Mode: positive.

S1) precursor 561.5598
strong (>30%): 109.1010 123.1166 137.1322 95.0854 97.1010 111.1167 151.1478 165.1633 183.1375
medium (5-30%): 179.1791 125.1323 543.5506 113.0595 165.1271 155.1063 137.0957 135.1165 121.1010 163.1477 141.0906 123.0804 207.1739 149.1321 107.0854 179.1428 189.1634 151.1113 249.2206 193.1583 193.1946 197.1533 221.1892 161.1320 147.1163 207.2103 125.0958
Tentative composition C38H73O2+. (p = 0.78). It comes off at 62.8 min.
Annotated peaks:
  m/z 95.0854 C7H11+
  m/z 97.1010 C7H13+
  m/z 107.0854 C8H11+
  m/z 109.1010 C8H13+
  m/z 111.1167 C8H15+
  m/z 113.0595 C6H9O2+
  m/z 121.1010 C9H13+
  m/z 123.0804 C8H11O+
  m/z 123.1166 C9H15+
  m/z 125.0958 C8H13O+
  m/z 125.1323 C9H17+
  m/z 135.1165 C10H15+
  m/z 137.0957 C9H13O+
  m/z 137.1322 C10H17+
  m/z 141.0906 C8H13O2+
  m/z 147.1163 C11H15+
  m/z 149.1321 C11H17+
  m/z 151.1113 C10H15O+
  m/z 151.1478 C11H19+
  m/z 155.1063 C9H15O2+
  m/z 161.1320 C12H17+
  m/z 163.1477 C12H19+
  m/z 165.1271 C11H17O+
  m/z 165.1633 C12H21+
  m/z 179.1428 C12H19O+
  m/z 179.1791 C13H23+
  m/z 183.1375 C11H19O2+
  m/z 189.1634 C14H21+
  m/z 193.1583 C13H21O+
  m/z 193.1946 C14H25+
  m/z 197.1533 C12H21O2+
  m/z 207.1739 C14H23O+
  m/z 207.2103 C15H27+
  m/z 221.1892 C15H25O+
  m/z 249.2206 C17H29O+
  m/z 543.5506 C38H71O+ loss of H2O

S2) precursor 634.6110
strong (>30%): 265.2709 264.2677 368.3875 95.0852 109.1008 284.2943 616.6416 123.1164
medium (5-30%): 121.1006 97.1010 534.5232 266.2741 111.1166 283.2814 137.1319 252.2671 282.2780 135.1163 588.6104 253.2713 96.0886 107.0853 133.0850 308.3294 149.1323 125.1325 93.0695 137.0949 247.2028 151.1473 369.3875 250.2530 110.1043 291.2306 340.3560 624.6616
Lipid: Cer 18:1;O2/23:1 (C41H79NO3, [M+H]+). It comes off at 62.4 min.
Annotated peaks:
  m/z 93.0695 C7H9+
  m/z 95.0852 C7H11+
  m/z 97.1010 C7H13+
  m/z 107.0853 C8H11+
  m/z 109.1008 C8H13+
  m/z 111.1166 C8H15+
  m/z 121.1006 C9H13+
  m/z 123.1164 C9H15+
  m/z 125.1325 C9H17+
  m/z 135.1163 C10H15+
  m/z 137.0949 C9H13O+
  m/z 137.1319 C10H17+
  m/z 149.1323 C11H17+
  m/z 151.1473 C11H19+
  m/z 250.2530 C17H32N+
  m/z 252.2671 C17H34N+
  m/z 264.2677 C18H34N+
  m/z 282.2780 C18H36NO+
  m/z 284.2943 C18H38NO+
  m/z 291.2306 C19H31O2+
  m/z 308.3294 C21H42N+
  m/z 340.3560 C22H46NO+
  m/z 368.3875 C24H50NO+
  m/z 534.5232 C35H68NO2+

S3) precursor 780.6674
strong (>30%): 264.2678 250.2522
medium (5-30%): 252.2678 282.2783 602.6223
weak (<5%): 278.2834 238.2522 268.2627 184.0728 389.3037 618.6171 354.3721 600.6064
C47H90NO7+; most likely C47H91NO8 as [M+H-H2O]+. No structure assigned. Likely class: Sphingolipids. (p = 0.98). It comes off at 62.3 min.
Annotated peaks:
  m/z 250.2522 C17H32N+
  m/z 252.2678 C17H34N+
  m/z 264.2678 C18H34N+
  m/z 278.2834 C19H36N+
  m/z 282.2783 C18H36NO+
  m/z 602.6223 C41H80NO+

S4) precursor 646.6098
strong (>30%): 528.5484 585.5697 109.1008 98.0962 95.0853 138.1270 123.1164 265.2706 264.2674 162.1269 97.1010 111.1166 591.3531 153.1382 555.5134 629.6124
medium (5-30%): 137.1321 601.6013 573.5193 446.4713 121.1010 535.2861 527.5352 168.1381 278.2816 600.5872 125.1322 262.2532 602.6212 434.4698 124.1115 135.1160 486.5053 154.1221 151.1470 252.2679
ceramide; Cer 42:3;O2; C42H79NO3; [M+H]+. Only the total of carbons and double bonds is known. It comes off at 61.8 min.
Annotated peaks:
  m/z 95.0853 C7H11+
  m/z 97.1010 C7H13+
  m/z 98.0962 C6H12N+
  m/z 109.1008 C8H13+
  m/z 111.1166 C8H15+
  m/z 121.1010 C9H13+
  m/z 123.1164 C9H15+
  m/z 124.1115 C8H14N+
  m/z 125.1322 C9H17+
  m/z 135.1160 C10H15+
  m/z 137.1321 C10H17+
  m/z 138.1270 C9H16N+
  m/z 151.1470 C11H19+
  m/z 154.1221 C9H16NO+
  m/z 162.1269 C11H16N+
  m/z 168.1381 C10H18NO+
  m/z 252.2679 C17H34N+
  m/z 262.2532 C18H32N+
  m/z 264.2674 C18H34N+
  m/z 278.2816 C19H36N+
  m/z 434.4698 C30H60N+
  m/z 446.4713 C31H60N+
  m/z 486.5053 C34H64N+
  m/z 527.5352 C34H71O3+
  m/z 528.5484 C37H70N+
  m/z 573.5193 C38H69O3+ loss of C4H11N
  m/z 602.6212 C41H80NO+ loss of CO2
  m/z 629.6124 C42H79NO2+•

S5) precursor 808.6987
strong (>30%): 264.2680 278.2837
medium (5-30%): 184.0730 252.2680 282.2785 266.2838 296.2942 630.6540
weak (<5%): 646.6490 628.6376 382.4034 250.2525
C49H94NO7+; most likely C49H95NO8 as [M+H-H2O]+. No structure assigned. (p = 0.94). It comes off at 64.2 min.
Annotated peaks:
  m/z 184.0730 C9H12O4+•
  m/z 252.2680 C17H34N+
  m/z 264.2680 C18H34N+
  m/z 266.2838 C18H36N+
  m/z 278.2837 C19H36N+
  m/z 282.2785 C18H36NO+
  m/z 296.2942 C19H38NO+
  m/z 630.6540 C43H84NO+
  m/z 646.6490 C43H84NO2+

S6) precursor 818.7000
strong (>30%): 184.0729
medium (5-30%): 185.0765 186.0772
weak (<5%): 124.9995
Lipid: PC O-39:0 (C47H96NO7P, [M+H]+). Sum composition; the individual chains are not resolved. It comes off at 63.2 min.
Annotated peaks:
  m/z 184.0729 C5H15NO4P+

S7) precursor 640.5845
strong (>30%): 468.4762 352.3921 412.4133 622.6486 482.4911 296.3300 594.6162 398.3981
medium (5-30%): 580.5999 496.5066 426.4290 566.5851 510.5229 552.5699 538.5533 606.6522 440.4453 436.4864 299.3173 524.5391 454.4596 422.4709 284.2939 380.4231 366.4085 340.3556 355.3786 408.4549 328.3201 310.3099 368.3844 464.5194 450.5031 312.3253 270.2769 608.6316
Composition C39H78NO5+; not identified further. Likely class: Glycerolipids. (p = 0.99). It comes off at 63.4 min.
Annotated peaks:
  m/z 270.2769 C17H36NO+
  m/z 284.2939 C18H38NO+
  m/z 296.3300 C20H42N+
  m/z 310.3099 C20H40NO+
  m/z 312.3253 C20H42NO+
  m/z 328.3201 C20H42NO2+
  m/z 340.3556 C22H46NO+
  m/z 352.3921 C24H50N+
  m/z 366.4085 C25H52N+
  m/z 380.4231 C26H54N+
  m/z 398.3981 C25H52NO2+
  m/z 408.4549 C28H58N+
  m/z 412.4133 C26H54NO2+
  m/z 422.4709 C29H60N+
  m/z 426.4290 C27H56NO2+
  m/z 436.4864 C30H62N+
  m/z 440.4453 C28H58NO2+
  m/z 450.5031 C31H64N+
  m/z 454.4596 C29H60NO2+
  m/z 464.5194 C32H66N+
  m/z 468.4762 C30H62NO2+
  m/z 482.4911 C31H64NO2+
  m/z 496.5066 C32H66NO2+
  m/z 510.5229 C33H68NO2+
  m/z 524.5391 C34H70NO2+
  m/z 538.5533 C35H72NO2+
  m/z 552.5699 C36H74NO2+ loss of C3H4O3
  m/z 566.5851 C37H76NO2+ loss of C2H2O3

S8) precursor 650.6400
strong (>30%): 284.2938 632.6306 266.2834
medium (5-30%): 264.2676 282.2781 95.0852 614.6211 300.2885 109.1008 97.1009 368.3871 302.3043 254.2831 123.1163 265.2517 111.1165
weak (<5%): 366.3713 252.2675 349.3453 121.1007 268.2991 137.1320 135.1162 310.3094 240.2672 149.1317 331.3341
Composition C42H84NO3+; not identified further. Likely class: Sphingolipids. (p = 1.00). It comes off at 64.4 min.
Annotated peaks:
  m/z 95.0852 C7H11+
  m/z 97.1009 C7H13+
  m/z 109.1008 C8H13+
  m/z 111.1165 C8H15+
  m/z 123.1163 C9H15+
  m/z 252.2675 C17H34N+
  m/z 254.2831 C17H36N+
  m/z 264.2676 C18H34N+
  m/z 265.2517 C18H33O+
  m/z 266.2834 C18H36N+
  m/z 282.2781 C18H36NO+
  m/z 284.2938 C18H38NO+
  m/z 300.2885 C18H38NO2+
  m/z 302.3043 C18H40NO2+
  m/z 366.3713 C24H48NO+
  m/z 368.3871 C24H50NO+
  m/z 614.6211 C42H80NO+ loss of 2 H2O
  m/z 632.6306 C42H82NO2+ loss of H2O

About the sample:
Organism: Homo sapiens
Instrument: LTQ Orbitrap Velos
Preparation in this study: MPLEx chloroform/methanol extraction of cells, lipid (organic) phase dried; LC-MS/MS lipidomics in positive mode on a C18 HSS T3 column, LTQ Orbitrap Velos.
Run details: time: 36 h; method: lipidomics LC-MS/MS, HSST3 column, positive mode; material: primary lung fibroblasts; treatment: mock infection (control)
Title: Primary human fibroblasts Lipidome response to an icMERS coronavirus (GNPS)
